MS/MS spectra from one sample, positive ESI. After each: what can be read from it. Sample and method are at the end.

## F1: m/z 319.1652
138.0922 : 142 "C8H12NO+", 164.0704 : 166 "C9H10NO2+", 214.1201 : 157, 215.0827 : 130 "C12H11N2O2+", 227.1188 : 195 "C14H15N2O+ (loss of C3H8O3)", 228.1293 : 122, 229.1338 : 189 "C14H17N2O+ (loss of C3H6O3)", 231.1143 : 256, 241.1374 : 134, 242.1392 : 162 "C12H20NO4+ (loss of C5H3N)", 243.1137 : 399 "C14H15N2O2+ (loss of C3H8O2)", 246.1369 : 1000 "C14H18N2O2+•", 247.1440 : 420 "C14H19N2O2+ (loss of C3H4O2)", 255.1509 : 121, 257.1310 : 364, 257.1653 : 635 "C16H21N2O+ (loss of CH2O3)", 258.1126 : 256 "C15H16NO3+ (loss of C2H7NO)", 258.1646 : 121, 283.1439 : 175 "C17H19N2O2+ (loss of 2 H2O)", 285.1236 : 417 "C16H17N2O3+ (loss of CH6O)", 286.1263 : 111, 301.1535 : 414
Annotation: Tentative composition C17H23N2O4+. (p = 0.71). tR 162 s.

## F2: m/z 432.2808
89.0600 : 1000 "C4H9O2+", 103.0393 : 442 "C4H7O3+", 133.0857 : 961 "C6H13O3+", 154.0865 : 304 "C8H12NO2+", 155.0857 : 199 "C12H11+", 177.1119 : 251 "C8H17O4+", 197.1277 : 238, 221.1423 : 223 "C13H19NO2+•"
Annotation: Composition C18H42NO10+; not identified further. (p = 1.00). tR 152 s.

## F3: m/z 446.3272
90.9771 : 49, 91.0542 : 87 "C7H7+", 119.0490 : 148 "C8H7O+", 123.0453 : 193 "C7H7O2+", 136.0758 : 1000 "C8H10NO+", 137.0793 : 117, 147.0457 : 147, 149.0960 : 95 "C10H13O+", 165.0549 : 851 "C9H9O3+", 165.0893 : 65, 166.0583 : 98, 182.0812 : 453 "C9H12NO3+", 183.0824 : 42, 317.1757 : 50 "C19H25O4+"
Annotation: Composition C27H44NO4+; not identified further. (p = 1.00). tR 378 s.

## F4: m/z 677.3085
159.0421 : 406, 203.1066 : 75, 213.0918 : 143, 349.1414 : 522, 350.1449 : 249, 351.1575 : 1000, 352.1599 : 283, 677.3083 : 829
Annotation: Unknown. tR 350 s.

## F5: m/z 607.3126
331.1640 : 46, 358.1533 : 227 "C19H22N2O5+•", 359.1605 : 1000 "C19H23N2O5+", 360.1638 : 199, 464.2172 : 165 "C26H30N3O5+", 465.2228 : 160, 466.2331 : 61 "C26H32N3O5+", 467.2349 : 48 "C30H31N2O3+", 482.2270 : 174, 483.2319 : 91, 589.2988 : 53
Annotation: Likely formula C33H42N4O7 ([M+H]+, ion C33H43N4O7+). (p = 0.92). tR 169 s.

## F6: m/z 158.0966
115.0547 : 130 "C9H7+ (loss of C2H5N)", 116.0618 : 81, 117.0581 : 135 "C8H7N+•", 128.0501 : 56 "C9H6N+ (loss of C2H6)", 130.0649 : 99 "C9H8N+ (loss of C2H4)", 142.0652 : 104 "C10H8N+ (loss of CH4)", 143.0728 : 1000 "C10H9N+•", 144.0760 : 79, 156.0802 : 62, 158.0962 : 181 "C11H12N+ precursor"
Annotation: Composition C11H12N+; not identified further. Possibly formed in the source. (p = 1.00). tR 135 s.

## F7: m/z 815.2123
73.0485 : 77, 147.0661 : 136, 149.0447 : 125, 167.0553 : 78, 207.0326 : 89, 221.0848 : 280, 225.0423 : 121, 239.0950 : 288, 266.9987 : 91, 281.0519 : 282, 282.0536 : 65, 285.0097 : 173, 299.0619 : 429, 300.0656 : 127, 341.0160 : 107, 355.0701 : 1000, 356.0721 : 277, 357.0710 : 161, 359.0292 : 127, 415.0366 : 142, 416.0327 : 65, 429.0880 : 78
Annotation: Unassigned. tR 554 s.

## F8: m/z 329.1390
91.0537 : 100 "C7H7+", 119.0490 : 154 "C8H7O+", 122.0362 : 63, 137.0598 : 816 "C8H9O2+", 138.0653 : 64, 143.0856 : 147 "C11H11+", 145.0650 : 276 "C10H9O+", 151.0378 : 172, 151.0760 : 1000 "C9H11O2+", 152.0780 : 155, 171.0817 : 115 "C12H11O+", 177.0892 : 125, 188.0846 : 344, 203.1064 : 444 "C13H15O2+", 204.1105 : 85, 205.0861 : 307 "C12H13O3+", 257.0825 : 83, 283.0975 : 60 "C17H15O4+ (loss of C2H6O)", 285.0771 : 160 "C16H13O5+ (loss of C3H8)", 298.1199 : 69, 300.0995 : 277, 329.1350 : 151
Annotation: Level 3: related to the [M+H-H2O]+ ion of 1-(4-hydroxy-3-methoxyphenyl)-6-methoxy-2,3-dimethyl-3,4-dihydro-1H-naphthalene-2,7-diol, COc1cc(C2c3cc(O)c(OC)cc3CC(C)C2(C)O)ccc1O, with +O -CH2 (+1.9793 Da). That gives C19H21O5+. The link is tentative. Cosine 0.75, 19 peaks. tR 193 s.

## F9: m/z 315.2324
81.0706 : 50 "C6H9+", 93.0703 : 112 "C7H9+", 107.0860 : 77 "C8H11+", 109.1016 : 85 "C8H13+", 123.0446 : 434 "C7H7O2+", 135.1170 : 182 "C10H15+", 137.0598 : 77 "C8H9O2+", 163.0750 : 50 "C10H11O2+", 165.0913 : 65 "C10H13O2+", 177.1288 : 75, 193.1222 : 1000 "C12H17O2+", 194.1257 : 129, 207.1371 : 88, 217.1230 : 73 "C14H17O2+ (loss of C7H14)", 221.1534 : 54 "C14H21O2+ (loss of C7H10)", 231.1367 : 138, 233.1535 : 98 "C15H21O2+ (loss of C6H10)", 235.1702 : 93 "C15H23O2+ (loss of C6H8)", 247.1686 : 88, 259.1703 : 249 "C17H23O2+ (loss of C4H8)", 260.1744 : 70, 315.2317 : 161 "C21H31O2+ precursor"
Annotation: Likely formula C21H30O2 ([M+H]+, ion C21H31O2+). (p = 0.99). tR 344 s.
Structure candidates for C21H30O2 [M+H]+, most likely first: Cannabidiol, C=C(C)C1CCC(C)=CC1c1c(O)cc(CCCCC)cc1O, p=0.17; delta9-Tetrahydrocannabinol, CCCCCc1cc(O)c2c(c1)OC(C)(C)C1CCC(C)=CC21, p=0.15; Abnormal cannabidiol, C=C(C)C1CCC(C)=CC1c1c(O)cc(O)cc1CCCCC, p=0.08; Isotetrahydrocannabinol, C=C(C)C1CCC2(C)CC1c1c(O)cc(CCCCC)cc1O2, p=0.06; CC=CC1CCC(C)=CC1c1c(O)cc(CCCCC)cc1O, p=0.04; something else, p=0.50

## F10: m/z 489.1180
151.0387 : 175 "C8H7O3+", 281.0453 : 130 "C16H9O5+", 291.0630 : 64, 309.0755 : 43 "C18H13O5+", 319.0617 : 48 "C19H11O5+", 322.0487 : 226 "C18H10O6+•", 337.0711 : 796 "C19H13O6+", 338.0755 : 184, 339.0787 : 62, 365.0656 : 1000 "C20H13O7+", 366.0683 : 303, 367.0724 : 44, 489.1150 : 50 "C27H21O9+ precursor"
Annotation: Likely formula C27H20O9 ([M+H]+, ion C27H21O9+). (p = 0.94). tR 195 s.

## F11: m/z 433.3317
145.1015 : 47 "C11H13+", 147.1175 : 84 "C11H15+", 159.1171 : 67 "C12H15+", 161.1328 : 126 "C12H17+", 173.1318 : 85 "C13H17+", 255.2112 : 1000 "C19H27+", 256.2142 : 230, 273.2217 : 860 "C19H29O+", 274.2259 : 188, 357.2797 : 42 "C24H37O2+ (loss of C3H8O2)", 415.3214 : 146 "C27H43O3+ (loss of H2O)", 416.3233 : 46, 433.3321 : 82 "C27H45O4+ precursor"
Annotation: Composition C27H45O4+; not identified further. (p = 1.00). tR 325 s.

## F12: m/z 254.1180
204.0791 : 60, 211.0606 : 70, 222.0917 : 411 "C15H12NO+ (loss of CH4O)", 224.0711 : 1000 "C14H10NO2+ (loss of C2H6)", 225.0731 : 137, 226.0838 : 50, 237.1160 : 119 "C16H15NO+•", 238.0865 : 41 "C15H12NO2+ (loss of CH4)", 239.0946 : 133 "C15H13NO2+•", 254.1164 : 256 "C16H16NO2+ precursor"
Annotation: Likely formula C16H15NO2 ([M+H]+, ion C16H16NO2+). (p = 0.97). tR 213 s.
Structure candidates for C16H15NO2 [M+H]+, most likely first: 5,10-dimethoxy-4-methylbenzo[g]quinoline, COc1c2ccccc2c(OC)c2c(C)ccnc12, p=0.08; 7-methoxy-9,9-dimethylacridin-2-one, COc1ccc2c(c1)C(C)(C)C1=CC(=O)C=CC1=N2, p=0.04; something else, p=0.88

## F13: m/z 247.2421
67.0552 : 84 "C5H7+", 69.0706 : 62 "C5H9+", 79.0549 : 538 "C6H7+", 81.0705 : 284 "C6H9+", 91.0543 : 238 "C7H7+", 93.0705 : 1000 "C7H9+", 94.0746 : 59, 95.0864 : 463 "C7H11+", 105.0688 : 73, 107.0856 : 816 "C8H11+", 109.1019 : 287 "C8H13+", 121.1013 : 825 "C9H13+", 122.1042 : 79, 123.1182 : 69, 124.0865 : 79, 135.1175 : 696 "C10H15+", 149.1330 : 303 "C11H17+ (loss of C7H14)", 163.1483 : 252 "C12H19+ (loss of C6H12)", 165.1630 : 66, 177.1641 : 159 "C13H21+ (loss of C5H10)", 205.1955 : 64 "C15H25+ (loss of C3H6)", 247.2410 : 166 "C18H31+ precursor"
Annotation: Composition C18H31+; not identified further. (p = 1.00). tR 336 s.

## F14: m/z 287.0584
167.0025 : 66, 210.0796 : 314 "C13H10N2O+•", 216.0435 : 49, 245.0479 : 1000 "C13H10ClN2O+ (loss of C2H2O)", 246.0517 : 138, 247.0453 : 316
Annotation: Composition C15H12ClN2O2+; not identified further. (p = 1.00). tR 194 s.

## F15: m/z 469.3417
132.0824 : 67, 144.0800 : 51, 146.0602 : 287 "C9H8NO+", 159.0921 : 378 "C10H11N2+", 170.0589 : 53, 188.0711 : 1000 "C11H10NO2+", 189.0711 : 155 "C15H9+"
Annotation: Composition C29H45N2O3+; not identified further. Class: Carboxylic acids and derivatives. (p = 1.00). tR 412 s.

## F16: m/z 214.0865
144.0799 : 60, 154.0652 : 318 "C11H8N+ (loss of C2H4O2)", 167.0727 : 345 "C12H9N+•", 168.0807 : 1000 "C12H10N+ (loss of CH2O2)", 169.0868 : 144
Annotation: Likely formula C13H11NO2 ([M+H]+, ion C13H12NO2+). (p = 0.95). tR 135 s.
Structure candidates for C13H11NO2 [M+H]+, most likely first: 5-(1H-indol-3-yl)penta-2,4-dienoic acid, O=C(O)C=CC=Cc1c[nH]c2ccccc12, p=0.07; 2-(3H-pyrrolo[1,2-a]indol-3-yl)acetic acid, O=C(O)CC1C=Cn2c1cc1ccccc12, p=0.05; something else, p=0.88

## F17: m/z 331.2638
79.0549 : 260 "C6H7+", 81.0707 : 332 "C6H9+", 91.0545 : 594 "C7H7+", 93.0700 : 510 "C7H9+", 95.0860 : 638 "C7H11+", 105.0701 : 542 "C8H9+", 107.0860 : 441 "C8H11+", 109.1018 : 319 "C8H13+", 119.0851 : 670 "C9H11+", 121.1012 : 452 "C9H13+", 131.0862 : 368 "C10H11+", 133.1010 : 1000 "C10H13+", 135.1168 : 427 "C10H15+", 145.1012 : 403 "C11H13+", 147.1172 : 787 "C11H15+", 149.1323 : 287 "C11H17+", 159.1171 : 227 "C12H15+", 161.1325 : 865 "C12H17+", 175.1483 : 563 "C13H19+", 189.1646 : 294 "C14H21+", 203.1781 : 264, 331.2625 : 948 "C22H35O2+ precursor"
Annotation: Likely formula C22H34O2 ([M+H]+, ion C22H35O2+). (p = 0.71). tR 399 s.

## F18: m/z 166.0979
83.0609 : 198 "C4H7N2+ (loss of C4H5NO)", 106.0723 : 51, 107.0589 : 95, 110.0806 : 50, 123.0922 : 127 "C7H11N2+ (loss of HNCO)", 124.0872 : 1000 "C6H10N3+ (loss of C2H2O)", 136.0871 : 71 "C7H10N3+ (loss of CH2O)", 148.0869 : 111 "C8H10N3+ (loss of H2O)", 149.0688 : 65, 164.1174 : 59
Annotation: Likely formula C8H11N3O ([M+H]+, ion C8H12N3O+). (p = 0.87). tR 601 s.
